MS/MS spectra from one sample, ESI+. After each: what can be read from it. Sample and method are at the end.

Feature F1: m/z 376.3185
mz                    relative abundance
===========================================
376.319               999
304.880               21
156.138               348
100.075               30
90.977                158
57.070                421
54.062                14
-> The ion is C22H43NNaO2+. This ion alone may not settle the call. Confidence 0.97. Retention 475 s.

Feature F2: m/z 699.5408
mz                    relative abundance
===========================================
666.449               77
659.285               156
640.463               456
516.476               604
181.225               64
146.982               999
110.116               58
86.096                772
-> [M+Na]+ of SM 32:0;O2, C37H77N2O6P. Confidence 0.94. Retention 477 s.

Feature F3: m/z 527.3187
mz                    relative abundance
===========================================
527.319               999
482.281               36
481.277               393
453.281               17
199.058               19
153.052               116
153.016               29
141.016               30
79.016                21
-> Fragment formulas: 481.277 C24H42NaO8+, 199.058 C7H12NaO5+, 153.052 C6H10NaO3+, 153.016 C5H6NaO4+, 141.016 C4H6NaO4+, 79.016 C3H4NaO+. Ion C26H48NaO9+, likely [M+Na]+ of C26H48O9; structure open. Confidence 0.94. Retention 482 s.

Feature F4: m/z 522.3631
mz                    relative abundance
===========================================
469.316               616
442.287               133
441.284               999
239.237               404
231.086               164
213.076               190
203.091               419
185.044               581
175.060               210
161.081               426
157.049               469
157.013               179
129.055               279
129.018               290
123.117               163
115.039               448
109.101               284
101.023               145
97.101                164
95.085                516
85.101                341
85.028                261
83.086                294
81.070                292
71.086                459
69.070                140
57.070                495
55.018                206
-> Peaks explained: 469.316 C26H45O7+, 441.284 C24H41O7+, 185.044 C8H9O5+. Ion C26H52NO9+, likely [M+NH4]+ of C26H48O9; structure open. Confidence 0.99. Retention 486 s.

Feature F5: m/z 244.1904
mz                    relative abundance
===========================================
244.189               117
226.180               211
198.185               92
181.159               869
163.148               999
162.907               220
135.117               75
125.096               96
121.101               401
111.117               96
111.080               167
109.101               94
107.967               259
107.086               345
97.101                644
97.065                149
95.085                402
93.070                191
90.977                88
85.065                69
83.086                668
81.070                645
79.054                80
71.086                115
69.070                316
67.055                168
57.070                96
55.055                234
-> Assigned ions: 181.159 C12H21O+, 163.148 C12H19+, 83.086 C6H11+. Ion C13H26NO3+, likely [M+H]+ of C13H25NO3; structure open. Likely class: Fatty Acyls. Confidence 0.93. Retention 492 s.
Structure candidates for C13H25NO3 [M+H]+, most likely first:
- 13-amino-13-oxotridecanoic acid, NC(=O)CCCCCCCCCCCC(=O)O (in silico) (0.13)
- something else (0.87)

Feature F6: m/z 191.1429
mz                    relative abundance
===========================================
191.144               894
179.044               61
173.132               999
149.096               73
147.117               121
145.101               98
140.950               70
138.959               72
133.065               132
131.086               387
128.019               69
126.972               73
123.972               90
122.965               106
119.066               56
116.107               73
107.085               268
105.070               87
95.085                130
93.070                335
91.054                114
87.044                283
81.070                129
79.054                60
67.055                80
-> Fragment formulas: 173.132 C13H17+, 133.065 C9H9O+, 131.086 C10H11+, 107.085 C8H11+, 95.085 C7H11+, 93.070 C7H9+. The ion is C13H19O+. Confidence 1.00. Retention 492 s.

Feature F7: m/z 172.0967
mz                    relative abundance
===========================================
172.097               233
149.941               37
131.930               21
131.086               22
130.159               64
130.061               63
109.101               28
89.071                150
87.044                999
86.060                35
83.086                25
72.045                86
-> Assigned ions: 87.044 C4H7O2+, 72.045 C3H6NO+. The ion is C8H14NO3+. Confidence 0.91. Retention 492 s.

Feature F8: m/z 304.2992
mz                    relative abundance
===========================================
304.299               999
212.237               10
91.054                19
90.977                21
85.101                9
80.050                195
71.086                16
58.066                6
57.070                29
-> Assigned ions: 91.054 C7H7+, 80.050 C5H6N+, 57.070 C4H9+. The ion is C21H38N+. Confidence 1.00. Retention 495 s.

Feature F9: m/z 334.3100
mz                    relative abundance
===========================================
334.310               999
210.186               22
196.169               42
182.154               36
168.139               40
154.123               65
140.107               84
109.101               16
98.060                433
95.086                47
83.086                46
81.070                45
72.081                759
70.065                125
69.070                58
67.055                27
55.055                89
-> Fragments: 98.060 C5H8NO+, 72.081 C4H10N+. The ion is C22H40NO+. Likely class: Pyrrolidines. Confidence 1.00. Retention 496 s.

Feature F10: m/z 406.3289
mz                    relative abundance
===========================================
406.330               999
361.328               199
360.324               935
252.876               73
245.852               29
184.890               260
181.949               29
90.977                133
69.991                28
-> Ion C23H45NNaO3+, likely [M+Na]+ of C23H45NO3; structure open. This ion alone may not settle the call. Confidence 0.92. Retention 496 s.

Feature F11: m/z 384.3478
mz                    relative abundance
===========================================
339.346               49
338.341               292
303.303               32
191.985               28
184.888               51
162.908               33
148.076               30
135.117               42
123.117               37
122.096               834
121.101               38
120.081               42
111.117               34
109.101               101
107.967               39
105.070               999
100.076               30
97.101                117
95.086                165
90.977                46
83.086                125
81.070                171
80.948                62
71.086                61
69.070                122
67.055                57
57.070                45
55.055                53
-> Ion C23H46NO3+, likely [M+H]+ of C23H45NO3; structure open. Confidence 0.97. Retention 497 s.
Structure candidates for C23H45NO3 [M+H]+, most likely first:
- 23-amino-23-oxotricosanoic acid, NC(=O)CCCCCCCCCCCCCCCCCCCCCC(=O)O (0.23)
- something else (0.77)

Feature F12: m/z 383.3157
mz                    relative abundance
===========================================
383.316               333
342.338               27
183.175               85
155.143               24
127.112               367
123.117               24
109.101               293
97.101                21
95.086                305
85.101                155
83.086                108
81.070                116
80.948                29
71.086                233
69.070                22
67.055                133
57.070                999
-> Main product ions: 127.112 C8H15O+, 95.086 C7H11+, 57.070 C4H9+. Tentative composition C23H43O4+. Retention 510 s.

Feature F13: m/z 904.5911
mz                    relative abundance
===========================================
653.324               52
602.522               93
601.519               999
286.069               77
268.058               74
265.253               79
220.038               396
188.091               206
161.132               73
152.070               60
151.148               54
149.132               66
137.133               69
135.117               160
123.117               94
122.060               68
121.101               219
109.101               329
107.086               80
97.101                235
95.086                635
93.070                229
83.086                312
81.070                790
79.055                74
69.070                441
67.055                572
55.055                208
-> Assigned ions: 601.519 C39H69O4+, 220.038 C7H11NO5P+, 95.086 C7H11+, 81.070 C6H9+, 69.070 C5H9+, 67.055 C5H7+. Ion C47H87NO13P+, likely [M+H]+ of C47H86NO13P; structure open. Likely class: Glycerophospholipids. Confidence 0.95. Retention 518 s.
Structure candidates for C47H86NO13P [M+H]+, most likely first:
- CCCCCC=CCC=CCCCCCCCC(=O)OC(COC(=O)CCCCCCCC=CCCCCCCCC)COP(=O)(O)OCCNCC1(O)OCC(O)C(O)C1O (in silico) (0.21)
- CCCCCC=CCC=CCC=CCCCCCCC(=O)OC(COC(=O)CCCCCCCCCCCCCCC)COP(=O)(O)OCCNCC1(O)OCC(O)C(O)C1O (0.06)
- something else (0.73)

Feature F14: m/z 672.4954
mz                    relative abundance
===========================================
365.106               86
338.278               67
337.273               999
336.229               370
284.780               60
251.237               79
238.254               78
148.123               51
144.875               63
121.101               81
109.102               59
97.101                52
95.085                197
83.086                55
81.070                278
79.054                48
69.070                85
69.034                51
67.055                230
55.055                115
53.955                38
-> Fragment formulas: 337.273 C21H37O3+, 336.229 C16H35NO4P+, 81.070 C6H9+. The ion is C37H71NO7P+. Likely class: Glycerophospholipids. Confidence 0.98. Retention 518 s.

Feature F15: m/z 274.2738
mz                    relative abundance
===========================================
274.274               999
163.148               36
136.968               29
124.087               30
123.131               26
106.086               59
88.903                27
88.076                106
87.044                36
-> Assigned ions: 106.086 C4H12NO2+, 88.076 C4H10NO+, 87.044 C4H7O2+. The ion is C16H36NO2+. Confidence 0.99. Retention 525 s.
Structure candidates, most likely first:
- Palmitic acid, CCCCCCCCCCCCCCCC(=O)O as [M+NH4]+ (0.30)
- Lauryldiethanolamine, CCCCCCCCCCCCN(CCO)CCO as [M+H]+ (0.07)
- something else (0.63)

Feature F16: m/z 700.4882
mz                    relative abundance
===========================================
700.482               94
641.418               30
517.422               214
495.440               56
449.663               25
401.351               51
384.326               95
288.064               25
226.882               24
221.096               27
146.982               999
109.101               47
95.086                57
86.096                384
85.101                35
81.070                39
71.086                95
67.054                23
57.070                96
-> Fragments: 517.422 C31H58NaO4+, 146.982 C2H5NaO4P+, 86.096 C5H12N+, 57.070 C4H9+. [M+Na]+ of PC 28:0, C36H72NO8P. Confidence 0.93. Retention 529 s.

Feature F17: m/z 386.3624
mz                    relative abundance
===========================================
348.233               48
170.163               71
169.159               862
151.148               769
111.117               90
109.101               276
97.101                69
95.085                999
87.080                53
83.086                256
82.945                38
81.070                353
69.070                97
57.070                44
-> Main product ions: 169.159 C11H21O+, 151.148 C11H19+, 95.085 C7H11+, 81.070 C6H9+. Ion C23H48NO3+, likely [M+NH4]+ of C23H44O3; structure open. Confidence 0.95. Retention 539 s.

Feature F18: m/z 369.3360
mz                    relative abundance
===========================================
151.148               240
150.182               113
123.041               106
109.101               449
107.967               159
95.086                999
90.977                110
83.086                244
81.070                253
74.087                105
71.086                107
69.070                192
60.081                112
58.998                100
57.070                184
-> Assigned ions: 109.101 C8H13+, 95.086 C7H11+. The ion is C23H45O3+. Confidence 0.96. Retention 539 s.

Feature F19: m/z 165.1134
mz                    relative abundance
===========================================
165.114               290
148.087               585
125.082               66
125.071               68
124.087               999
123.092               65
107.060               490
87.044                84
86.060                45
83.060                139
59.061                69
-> Main product ions: 148.087 C8H10N3+, 125.082 C5H9N4+, 124.087 C6H10N3+, 107.060 C6H7N2+, 83.060 C4H7N2+, 59.061 C2H7N2+. The ion is C8H13N4+. Confidence 1.00. Retention 539 s.

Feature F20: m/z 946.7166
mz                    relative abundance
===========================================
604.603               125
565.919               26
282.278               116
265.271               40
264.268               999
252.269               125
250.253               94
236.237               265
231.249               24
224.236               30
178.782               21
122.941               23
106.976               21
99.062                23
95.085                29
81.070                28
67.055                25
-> Peaks explained: 264.268 C18H34N+, 236.237 C16H30N+. Ion C52H100NO13+, likely [M+H]+ of C52H99NO13; structure open. Likely class: Sphingolipids. Confidence 0.95. Retention 540 s.

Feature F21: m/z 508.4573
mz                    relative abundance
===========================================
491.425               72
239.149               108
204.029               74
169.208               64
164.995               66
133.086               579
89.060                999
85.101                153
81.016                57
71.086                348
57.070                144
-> Fragment formulas: 85.101 C6H13+, 71.086 C5H11+. Ion C28H62NO6+, likely [M+NH4]+ of C28H58O6; structure open. Likely class: Organooxygen compounds. Confidence 0.91. Retention 544 s.
Structure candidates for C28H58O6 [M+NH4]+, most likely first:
- 2-[2-[2-[2-(2-octadecoxyethoxy)ethoxy]ethoxy]ethoxy]ethanol, CCCCCCCCCCCCCCCCCCOCCOCCOCCOCCOCCO (0.49)
- something else (0.51)

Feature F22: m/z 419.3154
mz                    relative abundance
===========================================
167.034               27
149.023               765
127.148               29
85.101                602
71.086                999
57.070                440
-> Main product ions: 149.023 C8H5O3+, 85.101 C6H13+, 71.086 C5H11+. Level 4: C26H42O4 | [M+H]+. Retention 549 s.

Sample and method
Source given for the study: food metagenome
MS platform: maXis
Method: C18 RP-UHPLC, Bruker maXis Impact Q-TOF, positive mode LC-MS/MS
Material: food and beverage
Extract: ethanol
Study: Global Foodomics dataset 3500
